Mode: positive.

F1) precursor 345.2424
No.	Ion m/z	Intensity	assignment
1	67.054	0.162	C5H7+
2	81.070	0.239	C6H9+
3	95.049	0.804	C6H7O+
4	95.086	0.336	C7H11+
5	102.091	0.241
6	107.086	0.260	C8H11+
7	109.101	1.000	C8H13+
8	121.101	0.223	C9H13+
9	123.044	0.939	C7H7O2+
10	123.117	0.149	C9H15+
11	125.060	0.232	C7H9O2+
12	135.117	0.337	C10H15+
13	145.101	0.183	C11H13+
14	147.117	0.211	C11H15+
15	149.133	0.162	C11H17+
16	155.070	0.718	C8H11O3+
17	185.133	0.143	C14H17+
18	187.148	0.182	C14H19+
19	189.164	0.403	C14H21+
20	191.179	0.375	C14H23+
21	201.164	0.189	C15H21+
22	213.127	0.150	C15H17O+
23	246.134	0.285
24	267.210	0.153	C20H27+ (loss of C2H6O3)
25	295.205	0.444	C21H27O+ (loss of CH6O2)
26	313.216	0.284	C21H29O2+ (loss of CH4O)
27	327.232	0.328	C22H31O2+ (loss of H2O)
28	345.242	0.534	C22H33O3+ precursor
Ion formula C22H33O3+; adduct and structure open. (p = 1.00). Retention time: 0.7 min.

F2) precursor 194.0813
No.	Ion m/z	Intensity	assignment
1	67.018	0.056	C4H3O+
2	69.070	0.067	C5H9+
3	79.054	0.056	C6H7+
4	81.034	0.096	C5H5O+
5	81.070	0.354	C6H9+
6	95.086	0.058	C7H11+ (loss of C3HNO3)
7	105.070	0.083	C8H9+ (loss of C2H3NO3)
8	109.028	0.080	C6H5O2+ (loss of C4H7NO)
9	109.065	0.380	C7H9O+ (loss of C3H3NO2)
10	112.076	0.120	C6H10NO+ (loss of C4H2O2)
11	113.964	0.154
12	122.096	0.111	C8H12N+ (loss of C2O3)
13	128.034	0.054	C5H6NO3+ (loss of C5H6)
14	131.974	0.078
15	133.065	0.118	C9H9O+ (loss of CH3NO2)
16	135.044	0.104	C8H7O2+ (loss of C2H5NO)
17	136.039	0.074	C7H6NO2+ (loss of C3H6O)
18	137.060	1.000	C8H9O2+ (loss of C2H3NO)
19	140.034	0.089	C6H6NO3+ (loss of C4H6)
20	150.091	0.228	C9H12NO+ (loss of CO2)
21	151.075	0.138	C9H11O2+ (loss of HNCO)
22	154.050	0.071	C7H8NO3+ (loss of C3H4)
23	154.086	0.058
24	155.034	0.056
25	165.088	0.055
26	178.051	0.099	C9H8NO3+ (loss of CH4)
27	178.086	0.817
28	179.070	0.089
Ion formula C10H12NO3+; adduct and structure open. (p = 0.96). Retention time: 0.6 min.

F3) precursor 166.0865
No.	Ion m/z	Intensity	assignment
1	79.018	0.012
2	79.054	0.013
3	81.070	0.011
4	84.960	0.145
5	93.070	0.018
6	95.049	0.017
7	102.970	0.043
8	103.054	0.021
9	107.049	0.022
10	107.086	0.014
11	120.081	1.000	C8H10N+ (loss of CH2O2)
12	120.981	0.025
13	121.084	0.062
14	121.101	0.014
15	131.049	0.038
16	143.996	0.016
17	147.044	0.019
18	149.060	0.024
19	166.086	0.075	C9H12NO2+ precursor
Ion formula C9H12NO2+; adduct and structure open. (p = 1.00). Retention time: 0.5 min.

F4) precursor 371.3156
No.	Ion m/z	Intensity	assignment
1	55.055	0.062	C4H7+
2	57.070	0.190	C4H9+
3	59.050	0.014
4	71.086	0.247	C5H11+
5	73.028	0.029
6	83.049	0.060
7	101.060	0.500	C5H9O2+
8	102.063	0.020
9	111.044	0.473	C6H7O2+
10	112.048	0.019
11	129.055	0.763	C6H9O3+
12	130.058	0.028
13	147.065	1.000	C6H11O4+
14	148.069	0.030
15	163.037	0.089
16	231.172	0.054
17	241.180	0.018	C14H25O3+
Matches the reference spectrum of Di(2-ethylhexyl) adipate. Formula C22H42O4, ion [M+H]+, structure CCCCC(CC)COC(=O)CCCCC(=O)OCC(CC)CCCC. A positional isomer or stereoisomer could give the same spectrum. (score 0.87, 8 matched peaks). Retention time: 0.7 min.

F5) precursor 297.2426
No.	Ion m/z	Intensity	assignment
1	55.055	0.156	C4H7+
2	57.070	0.230	C4H9+
3	67.054	0.379	C5H7+
4	69.070	0.327	C5H9+
5	71.086	0.588	C5H11+
6	79.054	0.136	C6H7+
7	81.070	0.718	C6H9+
8	83.086	0.291	C6H11+
9	93.070	0.205	C7H9+
10	95.086	0.733	C7H11+
11	97.101	0.357	C7H13+
12	99.081	0.518	C6H11O+
13	107.086	0.266	C8H11+
14	109.101	0.423	C8H13+
15	121.101	0.269	C9H13+
16	123.117	0.185	C9H15+
17	125.096	0.189	C8H13O+
18	135.117	0.291	C10H15+
19	147.117	0.272	C11H15+
20	149.132	0.153	C11H17+
21	163.148	0.172	C12H19+
22	164.093	0.165
23	165.097	0.160
24	243.211	0.158	C18H27+ (loss of 3 H2O)
25	256.264	0.645
26	261.221	0.273	C18H29O+ (loss of 2 H2O)
27	279.232	1.000	C18H31O2+ (loss of H2O)
28	297.243	0.133	C18H33O3+ precursor
Ion formula C18H33O3+; adduct and structure open. (p = 1.00). Retention time: 0.7 min.

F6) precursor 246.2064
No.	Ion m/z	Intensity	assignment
1	57.070	0.032	C4H9+
2	81.034	0.040	C5H5O+
3	81.070	0.048	C6H9+
4	85.028	0.035	C4H5O2+
5	95.086	0.064	C7H11+
6	99.044	0.031	C5H7O2+
7	102.091	0.078	C5H12NO+
8	105.070	0.031	C8H9+
9	106.086	0.151	C4H12NO2+
10	109.028	0.047
11	109.101	0.042	C8H13+
12	119.085	0.045	C9H11+
13	121.101	0.045	C9H13+
14	123.117	0.034	C9H15+
15	127.039	0.095
16	133.101	0.041	C10H13+
17	135.117	0.034	C10H15+
18	146.118	0.246	C7H16NO2+
19	147.117	0.039	C11H15+ (loss of C2H13NO3)
20	149.132	0.031	C11H17+ (loss of C2H11NO3)
21	151.073	0.143
22	161.132	0.039	C12H17+ (loss of CH11NO3)
23	163.149	0.031	C12H19+ (loss of CH9NO3)
24	165.089	0.037
25	187.148	0.035
26	205.010	0.040
27	228.066	0.042
28	246.207	1.000	C13H28NO3+ precursor
Ion formula C13H28NO3+; adduct and structure open. (p = 0.93). Retention time: 0.5 min.

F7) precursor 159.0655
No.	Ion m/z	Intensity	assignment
1	55.935	0.137
2	57.070	0.076	C4H9+
3	67.054	0.227	C5H7+ (loss of C2H4O4)
4	69.034	0.379	C4H5O+ (loss of C3H6O3)
5	69.070	0.089	C5H9+ (loss of C2H2O4)
6	71.049	0.171	C4H7O+ (loss of C3H4O3)
7	72.937	0.153
8	73.029	0.142	C3H5O2+ (loss of C4H6O2)
9	83.049	0.288	C5H7O+ (loss of C2H4O3)
10	84.960	0.111
11	85.028	0.083	C4H5O2+ (loss of C3H6O2)
12	90.948	0.132
13	95.049	0.172	C6H7O+ (loss of CH2O2 + H2O)
14	95.086	0.255
15	97.028	0.083	C5H5O2+ (loss of C2H6O2)
16	99.044	0.375	C5H7O2+ (loss of C2H4O2)
17	99.055	0.098
18	100.076	0.085
19	111.044	1.000	C6H7O2+ (loss of CH4O2)
20	113.060	0.506	C6H9O2+ (loss of CH2O2)
21	113.964	0.614
22	123.044	0.210	C7H7O2+ (loss of 2 H2O)
23	128.951	0.134
24	131.086	0.078
25	131.974	0.413
26	141.055	0.288	C7H9O3+ (loss of H2O)
27	146.961	0.150
28	159.065	0.161	C7H11O4+ precursor
Ion formula C7H11O4+; adduct and structure open. (p = 1.00). Retention time: 0.4 min.

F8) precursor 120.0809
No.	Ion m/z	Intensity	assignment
1	65.039	0.054	C5H5+ (loss of C3H5N)
2	79.054	0.025	C6H7+ (loss of C2H3N)
3	91.054	0.072	C7H7+ (loss of CH3N)
4	92.050	0.385	C6H6N+ (loss of C2H4)
5	93.034	0.005
6	93.053	0.019
7	93.070	0.114	C7H9+ (loss of HCN)
8	95.049	0.010
9	103.054	0.160	C8H7+ (loss of NH3)
10	104.058	0.008
11	110.060	0.011
12	118.065	0.006
13	120.081	1.000	C8H10N+ precursor
Ion formula C8H10N+; adduct and structure open. (p = 1.00). Retention time: 0.5 min.

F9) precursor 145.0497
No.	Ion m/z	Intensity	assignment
1	55.018	0.042	C3H3O+ (loss of C3H6O3)
2	55.055	0.045	C4H7+ (loss of C2H2O4)
3	57.034	0.040	C3H5O+ (loss of C3H4O3)
4	62.060	0.088
5	71.049	0.296	C4H7O+ (loss of C2H2O3)
6	81.034	0.106	C5H5O+ (loss of CH2O2 + H2O)
7	83.085	0.040
8	84.044	0.063
9	84.081	0.056
10	85.028	0.161	C4H5O2+ (loss of C2H4O2)
11	85.065	0.081
12	86.060	0.062
13	86.096	0.098
14	98.060	0.107
15	98.096	0.042
16	99.044	1.000	C5H7O2+ (loss of CH2O2)
17	100.047	0.049
18	100.076	0.074
19	100.112	0.129
20	117.070	0.182
21	118.065	0.286
22	121.966	0.051
23	122.019	0.776
24	126.091	0.095
25	127.039	0.334	C6H7O3+ (loss of H2O)
26	127.076	0.055
27	128.071	0.047
28	145.050	0.363	C6H9O4+ precursor
Ion formula C6H9O4+; adduct and structure open. (p = 1.00). Retention time: 0.5 min.

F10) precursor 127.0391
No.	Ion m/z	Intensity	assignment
1	53.039	0.014	C4H5+ (loss of C2H2O3)
2	55.018	0.014	C3H3O+ (loss of C3H4O2)
3	55.055	0.015	C4H7+ (loss of C2O3)
4	56.965	0.006
5	57.034	0.009	C3H5O+ (loss of C3H2O2)
6	67.054	0.014
7	69.034	0.016	C4H5O+ (loss of C2H2O2)
8	71.049	0.024	C4H7O+ (loss of C2O2)
9	80.050	0.007
10	81.034	0.041	C5H5O+ (loss of CH2O2)
11	81.070	0.034
12	82.065	0.036
13	83.049	0.009	C5H7O+ (loss of CO2)
14	84.045	0.015
15	85.028	0.012	C4H5O2+ (loss of C2H2O)
16	85.051	0.023
17	85.065	0.015
18	86.060	0.016
19	98.060	0.012
20	99.044	0.026	C5H7O2+ (loss of CO)
21	100.076	0.013
22	108.044	0.007
23	109.029	0.061	C6H5O2+ (loss of H2O)
24	109.065	0.011
25	109.101	0.011
26	110.024	0.016
27	110.060	0.016
28	127.039	1.000	C6H7O3+ precursor
Ion formula C6H7O3+; adduct and structure open. (p = 1.00). Retention time: 0.4 min.

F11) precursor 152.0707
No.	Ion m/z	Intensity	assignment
1	67.054	0.044	C5H7+ (loss of C3H3NO2)
2	79.054	0.085	C6H7+ (loss of C2H3NO2)
3	81.070	0.053	C6H9+ (loss of C2HNO2)
4	83.049	0.091	C5H7O+ (loss of C3H3NO)
5	84.056	0.050
6	88.004	0.052
7	88.023	0.038
8	93.070	0.089	C7H9+ (loss of CHNO2)
9	95.086	0.037
10	97.028	0.039
11	105.070	0.041
12	107.049	0.058	C7H7O+ (loss of CH3NO)
13	107.086	0.102
14	109.076	0.220
15	110.060	1.000	C6H8NO+ (loss of C2H2O)
16	111.044	0.099	C6H7O2+ (loss of C2H3N)
17	111.063	0.041
18	111.080	0.095
19	111.968	0.072
20	125.060	0.068	C7H9O2+ (loss of HCN)
21	125.071	0.338
22	125.096	0.060
23	129.978	0.044
24	134.060	0.043	C8H8NO+ (loss of H2O)
25	135.044	0.049	C8H7O2+ (loss of NH3)
26	135.081	0.099
27	136.039	0.173	C7H6NO2+ (loss of CH4)
28	152.070	0.483	C8H10NO2+ precursor
Ion formula C8H10NO2+; adduct and structure open. (p = 1.00). Retention time: 0.6 min.
Candidates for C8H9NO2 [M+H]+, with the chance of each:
Acetaminophen, CC(=O)Nc1ccc(O)cc1 0.19
1-(4-amino-2-hydroxyphenyl)ethanone, CC(=O)c1ccc(N)cc1O 0.05
3-Acetamidophenol, CC(=O)Nc1cccc(O)c1 0.04
other 0.72

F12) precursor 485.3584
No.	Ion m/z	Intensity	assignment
1	84.081	0.074	C5H10N+
2	102.091	0.583	C5H12NO+
3	103.095	0.022
4	123.117	0.032
5	128.107	0.070	C7H14NO+
6	184.170	1.000	C11H22NO+
7	185.173	0.056
8	202.107	0.029
9	245.150	0.019
10	263.921	0.015
11	274.795	0.014
12	285.180	0.016
13	302.195	0.071	C15H28NO5+
14	345.236	0.022
15	385.270	0.094	C20H37N2O5+
16	400.904	0.015
17	403.087	0.013
18	485.358	0.703	C26H49N2O6+ precursor
C26H49N2O6+; most likely C26H48N2O6 as [M+H]+. No structure assigned. (p = 0.98). Retention time: 0.8 min.
Candidates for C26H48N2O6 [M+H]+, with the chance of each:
CC1(C)CC(OC(=O)CCC(=O)OC2CC(C)(C)N(CCO)C(C)(C)C2)CC(C)(C)N1CCO 0.49
CCON1C(C)(C)CC(OC(=O)CCC(=O)OC2CC(C)(C)N(OCC)C(C)(C)C2)CC1(C)C 0.05
other 0.46

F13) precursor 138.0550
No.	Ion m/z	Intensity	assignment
1	53.039	0.080	C4H5+ (loss of C3H3NO2)
2	56.965	0.108
3	67.054	0.071	C5H7+ (loss of C2HNO2)
4	79.054	0.056	C6H7+ (loss of CHNO2)
5	81.034	0.122	C5H5O+ (loss of C2H3NO)
6	81.070	0.067
7	83.049	0.128	C5H7O+ (loss of C2HNO)
8	91.054	0.055
9	93.070	0.122
10	94.065	0.102	C6H8N+ (loss of CO2)
11	95.049	0.088	C6H7O+ (loss of HNCO)
12	95.086	0.053
13	97.065	0.104
14	109.028	0.399	C6H5O2+ (loss of CH3N)
15	109.065	0.050
16	110.032	0.080
17	110.060	0.112	C6H8NO+ (loss of CO)
18	111.044	0.162	C6H7O2+ (loss of HCN)
19	111.055	0.076
20	111.080	0.044
21	114.971	0.043
22	115.970	0.036
23	120.044	1.000	C7H6NO+ (loss of H2O)
24	121.028	0.113	C7H5O2+ (loss of NH3)
25	121.048	0.056
26	121.076	0.050
27	127.039	0.144
28	138.055	0.998	C7H8NO2+ precursor
Ion formula C7H8NO2+; adduct and structure open. (p = 1.00). Retention time: 0.7 min.

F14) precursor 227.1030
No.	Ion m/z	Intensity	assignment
1	69.070	0.056	C5H9+
2	70.065	0.659	C4H8N+
3	81.070	0.058	C6H9+
4	84.044	0.237	C4H6NO+
5	95.086	0.074	C7H11+
6	107.085	0.053	C8H11+
7	116.071	0.252	C5H10NO2+
8	121.101	0.051	C9H13+
9	146.961	0.052
10	149.071	0.103	C8H9N2O+ (loss of C2H6O3)
11	151.073	0.399
12	163.073	0.061
13	163.112	0.058
14	163.940	0.142
15	165.089	0.179
16	167.070	0.105	C9H11O3+ (loss of CH4N2O)
17	167.082	0.052	C8H11N2O2+ (loss of C2H4O2)
18	168.065	0.060	C8H10NO3+ (loss of C2H5NO)
19	181.097	0.470	C9H13N2O2+ (loss of CH2O2)
20	181.951	0.091
21	185.100	0.056
22	186.957	0.074
23	191.107	0.053
24	195.099	0.056
25	209.092	1.000	C10H13N2O3+ (loss of H2O)
26	209.116	0.067
27	210.096	0.060
28	227.104	0.262	C10H15N2O4+ precursor
C10H15N2O4+; most likely C10H14N2O4 as [M+H]+. No structure assigned. (p = 0.90). Retention time: 0.5 min.
Candidates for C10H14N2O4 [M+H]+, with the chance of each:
PyroGlu-Pro, O=C1CCC(C(=O)N2CCCC2C(=O)O)N1 0.10
Cyclo(Pro-Glu), O=C(O)CCC1NC(=O)C2CCCN2C1=O 0.04
other 0.86

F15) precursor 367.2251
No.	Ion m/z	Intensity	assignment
1	59.049	0.012
2	67.054	0.010
3	69.070	0.012
4	72.081	0.015
5	81.070	0.015
6	83.085	0.010
7	84.081	0.017
8	93.070	0.012
9	95.086	0.030
10	107.086	0.014
11	109.101	0.034	C8H13+
12	121.101	0.011
13	128.107	0.011
14	177.052	0.816	C8H10NaO3+
15	178.056	0.030
16	184.170	0.415
17	190.167	0.015
18	227.143	0.010
19	252.073	0.019
20	306.280	0.035
21	307.279	0.012
22	325.143	0.034
23	326.143	0.029
24	327.157	0.090
25	330.215	0.034
26	345.011	0.012
27	348.225	0.018
28	367.225	1.000	C22H32NaO3+ precursor
Ion formula C22H32NaO3+; adduct and structure open. This ion alone may not settle the call. (p = 0.98). Retention time: 0.7 min.

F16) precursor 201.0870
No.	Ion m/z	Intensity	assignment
1	57.070	0.073	C4H9+
2	79.054	0.244	C6H7+
3	86.060	0.061	C4H8NO+
4	93.070	0.176	C7H9+
5	95.086	0.055	C7H11+
6	109.101	0.038
7	119.086	0.125
8	121.065	0.062
9	121.101	0.182
10	123.044	0.080	C7H7O2+ (loss of CH6N2O2)
11	127.087	0.074	C6H11N2O+ (loss of C2H2O3)
12	137.096	0.124
13	138.031	0.043
14	139.087	0.248	C7H11N2O+ (loss of CH2O3)
15	140.071	0.212	C7H10NO2+ (loss of CH3NO2)
16	147.036	0.051
17	147.080	0.113
18	148.052	0.084
19	155.082	1.000	C7H11N2O2+ (loss of CH2O2)
20	156.085	0.051
21	157.057	0.150
22	157.097	0.071	C7H13N2O2+ (loss of CO2)
23	165.091	0.289
24	183.077	0.811	C8H11N2O3+ (loss of H2O)
25	183.102	0.208
26	184.080	0.043
27	198.008	0.041
28	201.089	0.055	C8H13N2O4+ precursor
C8H13N2O4+; most likely C8H12N2O4 as [M+H]+. No structure assigned. (p = 0.74). Retention time: 0.7 min.

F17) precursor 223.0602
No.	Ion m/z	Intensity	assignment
1	58.065	0.022
2	81.070	0.022
3	82.023	0.119
4	85.065	0.027
5	113.964	0.040
6	119.049	0.021
7	120.081	0.083
8	122.055	0.362
9	123.058	0.033
10	123.117	0.033
11	135.044	0.086	C8H7O2+ (loss of C3H4O3)
12	141.959	0.046
13	145.065	0.022
14	147.044	0.043	C9H7O2+ (loss of C2H4O3)
15	149.023	1.000	C8H5O3+ (loss of C3H6O2)
16	149.060	0.090	C9H9O2+ (loss of C2H2O3)
17	150.027	0.039
18	155.975	0.022
19	159.969	0.073
20	166.081	0.025
21	178.123	0.023
22	181.086	0.043
23	183.102	0.020
24	187.076	0.031
25	200.972	0.036
26	205.086	0.111
27	206.067	0.148
28	209.044	0.036
C11H11O5+; most likely C11H10O5 as [M+H]+. No structure assigned. (p = 0.90). Retention time: 0.6 min.

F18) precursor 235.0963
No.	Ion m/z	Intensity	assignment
1	95.084	0.036
2	120.081	0.043
3	129.068	0.031
4	133.101	0.032
5	135.044	0.039
6	158.059	0.083
7	159.116	0.031
8	161.060	0.033
9	161.096	0.179	C11H13O+ (loss of C2H2O3)
10	174.068	0.097
11	175.075	0.310	C11H11O2+ (loss of C2H4O2)
12	175.111	0.043
13	179.107	0.042	C11H15O2+ (loss of C2O2)
14	185.060	0.147	C12H9O2+ (loss of CH6O2)
15	189.091	0.389	C12H13O2+ (loss of CH2O2)
16	189.126	0.037
17	191.070	0.212	C11H11O3+ (loss of C2H4O)
18	193.049	0.049	C10H9O4+ (loss of C3H6)
19	193.930	0.075
20	194.080	0.034
21	198.091	0.036
22	207.065	0.072	C11H11O4+ (loss of C2H4)
23	211.941	0.089
24	216.102	0.062
25	217.050	0.049
26	217.086	1.000	C13H13O3+ (loss of H2O)
27	218.090	0.067
28	235.097	0.597	C13H15O4+ precursor
C13H15O4+; most likely C13H14O4 as [M+H]+. No structure assigned. (p = 0.82). Retention time: 0.8 min.

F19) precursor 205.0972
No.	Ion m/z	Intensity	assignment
1	60.045	0.017
2	69.034	0.018
3	81.034	0.014
4	85.029	0.026
5	97.028	0.014
6	109.028	0.016
7	118.065	0.026	C8H8N+ (loss of C3H5NO2)
8	127.039	0.013
9	131.086	0.013
10	132.081	0.031	C9H10N+ (loss of C2H3NO2)
11	144.081	0.076	C10H10N+ (loss of CH3NO2)
12	145.065	0.051
13	145.101	0.015
14	146.060	0.468	C9H8NO+ (loss of C2H5NO)
15	147.064	0.025
16	159.080	0.033
17	159.092	0.065	C10H11N2+ (loss of CH2O2)
18	159.116	0.015
19	163.075	0.028
20	163.940	0.017
21	164.034	0.021
22	170.060	0.024	C11H8NO+ (loss of H2O + NH3)
23	170.081	0.015
24	177.091	0.016
25	187.075	0.061
26	188.035	0.223
27	188.071	1.000	C11H10NO2+ (loss of NH3)
28	189.074	0.073
Formula C11H12N2O2, ion [M+H]+. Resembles Tryptophan (NC(Cc1c[nH]c2ccccc12)C(=O)O) but not peak for peak; possibly an isomer. Could also be O=C(O)CNCc1c[nH]c2ccccc12. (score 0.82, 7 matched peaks). Retention time: 0.8 min.

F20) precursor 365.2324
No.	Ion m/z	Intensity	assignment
1	81.070	0.171	C6H9+
2	95.049	0.194	C6H7O+
3	95.086	0.142	C7H11+
4	105.070	0.101	C8H9+
5	107.086	0.111	C8H11+
6	109.101	0.268	C8H13+
7	119.086	0.218	C9H11+
8	121.101	0.297	C9H13+
9	123.044	0.415	C7H7O2+
10	133.101	0.145	C10H13+
11	141.055	0.299	C7H9O3+
12	145.101	0.175	C11H13+
13	147.117	0.214	C11H15+
14	187.148	0.199	C14H19+
15	189.164	0.521	C14H21+
16	197.081	0.123	C10H13O4+
17	203.053	0.101
18	221.117	0.214	C13H17O3+
19	225.128	0.102
20	243.139	0.125
21	249.149	0.100	C15H21O3+
22	293.190	0.106	C21H25O+ (loss of H8O4)
23	311.200	0.265	C21H27O2+ (loss of 3 H2O)
24	329.211	1.000	C21H29O3+ (loss of 2 H2O)
25	330.216	0.149
26	334.159	0.196
27	347.222	0.697	C21H31O4+ (loss of H2O)
28	365.231	0.145	C21H33O5+ precursor
Ion formula C21H33O5+; adduct and structure open. (p = 1.00). Retention time: 0.3 min.

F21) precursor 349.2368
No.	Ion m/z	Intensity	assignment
1	67.054	0.108	C5H7+
2	69.070	0.132	C5H9+
3	81.070	0.385	C6H9+
4	85.065	0.153	C5H9O+
5	95.049	0.285	C6H7O+
6	95.086	0.322	C7H11+
7	107.086	0.181	C8H11+
8	109.101	0.505	C8H13+
9	119.086	0.124	C9H11+
10	121.101	0.205	C9H13+
11	123.044	0.398	C7H7O2+
12	135.117	0.191	C10H15+
13	141.054	0.294	C7H9O3+
14	147.117	0.109	C11H15+
15	171.065	0.123	C8H11O4+
16	185.096	0.147	C13H13O+
17	189.164	0.130	C14H21+
18	191.179	0.132	C14H23+
19	203.107	0.184	C13H15O2+
20	209.190	0.217	C14H25O+
21	213.127	0.114
22	221.117	0.364	C13H17O3+
23	251.164	0.109	C15H23O3+ (loss of C6H10O)
24	295.205	0.176	C21H27O+ (loss of 3 H2O)
25	313.217	0.288	C21H29O2+ (loss of 2 H2O)
26	330.213	0.174
27	331.227	0.450	C21H31O3+ (loss of H2O)
28	349.236	1.000	C21H33O4+ precursor
Ion formula C21H33O4+; adduct and structure open. (p = 1.00). Retention time: 0.6 min.

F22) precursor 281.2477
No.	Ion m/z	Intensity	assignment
1	55.055	0.387	C4H7+
2	57.070	0.368	C4H9+
3	67.054	0.289	C5H7+
4	69.070	1.000	C5H9+
5	71.086	0.244	C5H11+
6	72.081	0.387
7	81.070	0.606	C6H9+
8	83.086	0.930	C6H11+
9	93.070	0.218	C7H9+
10	95.086	0.711	C7H11+
11	97.101	0.991	C7H13+
12	107.086	0.255	C8H11+
13	109.101	0.440	C8H13+
14	111.117	0.469	C8H15+
15	119.086	0.266	C9H11+
16	121.101	0.324	C9H13+
17	123.117	0.305	C9H15+
18	133.101	0.390	C10H13+
19	135.117	0.246	C10H15+
20	136.062	0.326
21	136.076	0.317
22	147.117	0.346	C11H15+
23	149.133	0.278	C11H17+
24	161.133	0.310
25	175.148	0.275
26	245.226	0.709	C18H29+ (loss of 2 H2O)
27	258.092	0.243
28	263.237	0.607	C18H31O+ (loss of H2O)
Ion formula C18H33O2+; adduct and structure open. (p = 1.00). Retention time: 0.6 min.

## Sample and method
Organism or sample type: Alternaria
Instrument: Q Exactive
Method: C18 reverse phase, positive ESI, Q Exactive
Time: 3 weeks
Material: fungal culture extract
Extract: ethyl acetate
Title: Chemical and Genetic Fungal Diversity
Repository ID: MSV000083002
